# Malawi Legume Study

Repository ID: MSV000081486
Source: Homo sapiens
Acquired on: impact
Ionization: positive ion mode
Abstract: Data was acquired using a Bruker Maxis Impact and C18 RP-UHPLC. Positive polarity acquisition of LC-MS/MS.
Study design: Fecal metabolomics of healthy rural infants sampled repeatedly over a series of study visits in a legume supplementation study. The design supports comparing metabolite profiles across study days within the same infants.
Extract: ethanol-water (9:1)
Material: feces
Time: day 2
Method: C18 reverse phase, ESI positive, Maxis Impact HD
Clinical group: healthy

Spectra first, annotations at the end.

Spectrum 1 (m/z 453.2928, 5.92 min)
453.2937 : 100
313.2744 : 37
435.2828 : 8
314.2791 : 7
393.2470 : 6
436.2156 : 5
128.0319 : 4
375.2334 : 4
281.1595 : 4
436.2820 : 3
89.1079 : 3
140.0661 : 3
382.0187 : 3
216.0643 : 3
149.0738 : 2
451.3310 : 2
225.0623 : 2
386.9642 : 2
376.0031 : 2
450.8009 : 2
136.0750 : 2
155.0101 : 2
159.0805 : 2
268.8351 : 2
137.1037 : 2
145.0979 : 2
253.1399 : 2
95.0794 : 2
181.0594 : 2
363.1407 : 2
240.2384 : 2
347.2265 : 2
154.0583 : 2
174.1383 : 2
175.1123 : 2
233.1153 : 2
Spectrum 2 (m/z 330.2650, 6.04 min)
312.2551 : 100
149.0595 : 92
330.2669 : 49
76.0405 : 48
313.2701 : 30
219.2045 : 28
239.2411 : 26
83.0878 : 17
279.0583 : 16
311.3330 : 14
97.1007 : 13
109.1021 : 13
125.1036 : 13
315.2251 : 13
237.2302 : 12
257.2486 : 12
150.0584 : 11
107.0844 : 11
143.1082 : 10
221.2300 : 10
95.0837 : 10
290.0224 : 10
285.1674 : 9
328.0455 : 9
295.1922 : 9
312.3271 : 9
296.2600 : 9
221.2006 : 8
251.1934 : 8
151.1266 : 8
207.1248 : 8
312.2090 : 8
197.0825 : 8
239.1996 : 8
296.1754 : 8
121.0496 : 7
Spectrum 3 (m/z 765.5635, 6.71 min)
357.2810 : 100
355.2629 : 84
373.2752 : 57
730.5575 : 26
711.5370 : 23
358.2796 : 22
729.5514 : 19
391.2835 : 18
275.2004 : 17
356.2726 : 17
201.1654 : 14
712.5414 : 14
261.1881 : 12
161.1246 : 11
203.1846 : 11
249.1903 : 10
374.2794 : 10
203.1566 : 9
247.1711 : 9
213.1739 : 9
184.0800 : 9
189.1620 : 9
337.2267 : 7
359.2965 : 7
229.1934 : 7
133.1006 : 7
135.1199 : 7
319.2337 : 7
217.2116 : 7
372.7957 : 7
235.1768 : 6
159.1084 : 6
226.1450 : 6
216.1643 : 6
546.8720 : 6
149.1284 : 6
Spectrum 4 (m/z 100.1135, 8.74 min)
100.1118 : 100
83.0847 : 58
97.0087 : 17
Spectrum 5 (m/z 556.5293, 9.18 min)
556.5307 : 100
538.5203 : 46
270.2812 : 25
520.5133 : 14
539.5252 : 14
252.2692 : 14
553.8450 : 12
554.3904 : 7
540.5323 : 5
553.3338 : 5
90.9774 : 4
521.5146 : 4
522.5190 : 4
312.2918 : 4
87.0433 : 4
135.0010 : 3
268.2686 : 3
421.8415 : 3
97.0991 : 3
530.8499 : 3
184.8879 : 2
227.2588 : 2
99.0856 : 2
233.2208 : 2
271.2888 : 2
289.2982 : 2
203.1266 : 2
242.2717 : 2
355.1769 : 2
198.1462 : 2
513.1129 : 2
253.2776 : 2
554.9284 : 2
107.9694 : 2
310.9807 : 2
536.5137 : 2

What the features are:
1 (453.2928): Likely formula C22H42N2O6 ([M+Na]+, ion C22H42N2NaO6+). This ion alone may not settle the call.
Annotated peaks: m/z 453.2937 C22H42N2NaO6+ precursor | m/z 435.2828 C22H40N2NaO5+ loss of H2O | m/z 313.2744 C19H37O3+ loss of C3H5N2NaO3 | m/z 233.1153 C12H18NaO3+ | m/z 175.1123 C12H15O+ | m/z 159.0805 C11H11O+ | m/z 136.0750 C8H10NO+ | m/z 128.0319 C3H7NNaO3+ | m/z 89.1079 C4H13N2+
2 (330.2650): Ion formula C18H36NO4+; adduct and structure open.
Annotated peaks: m/z 330.2669 C18H36NO4+ precursor | m/z 312.2551 C18H34NO3+ loss of H2O | m/z 257.2486 C16H33O2+ loss of C2H3NO2 | m/z 239.1996 C15H27O2+ loss of C3H9NO2 | m/z 149.0595 C9H9O2+ loss of C9H27NO2 | m/z 121.0496 C4H9O4+ | m/z 109.1021 C8H13+ | m/z 107.0844 C8H11+ | m/z 97.1007 C7H13+ | m/z 76.0405 C2H6NO2+
3 (765.5635): Ion formula C48H77O7+; adduct and structure open.
Ranked candidates: CC(CCC(=O)O)C1CCC2C3C(O)CC4CC(OC(=O)CCC(C)C5CCC6C7C(O)CC8CC(O)CCC8(C)C7CC(O)C56C)CCC4(C)C3CCC12C as [M+H-H2O]+, p=0.14 | CC(CCC(=O)OC1CCC2(C)C(C1)CC(O)C1C2CCC2(C)C(C(C)CCC(=O)O)CCC12)C1CCC2C3C(O)CC4CC(=O)CCC4(C)C3CCC12C as [M+H]+ (in silico), p=0.08 | CC(CCC(=O)OC1CCC2(C)C(C1)CC(O)C1C2CC(O)C2(C)C(C(C)CCC(=O)O)CCC12)C1CCC2C3C(O)CC4CC(O)CCC4(C)C3CCC12C as [M+H-H2O]+, p=0.06 | none of these, p=0.72
Annotated peaks: m/z 729.5514 C48H73O5+ loss of 2 H2O | m/z 711.5370 C48H71O4+ loss of 3 H2O | m/z 391.2835 C24H39O4+ | m/z 373.2752 C24H37O3+ | m/z 359.2965 C24H39O2+ | m/z 357.2810 C24H37O2+ | m/z 355.2629 C24H35O2+ | m/z 275.2004 C18H27O2+ | m/z 247.1711 C16H23O2+ | m/z 229.1934 C17H25+ | m/z 201.1654 C15H21+ | m/z 133.1006 C10H13+
4 (100.1135): Ion formula C6H14N+; adduct and structure open.
Annotated peaks: m/z 100.1118 C6H14N+ precursor | m/z 83.0847 C6H11+ loss of NH3
5 (556.5293): Likely formula C34H69NO4 ([M+H]+, ion C34H70NO4+).
Annotated peaks: m/z 556.5307 C34H70NO4+ precursor | m/z 538.5203 C34H68NO3+ loss of H2O | m/z 520.5133 C34H66NO2+ loss of 2 H2O | m/z 312.2918 C19H38NO2+ | m/z 270.2812 C17H36NO+ | m/z 252.2692 C17H34N+ | m/z 203.1266 C10H19O4+ | m/z 87.0433 C4H7O2+
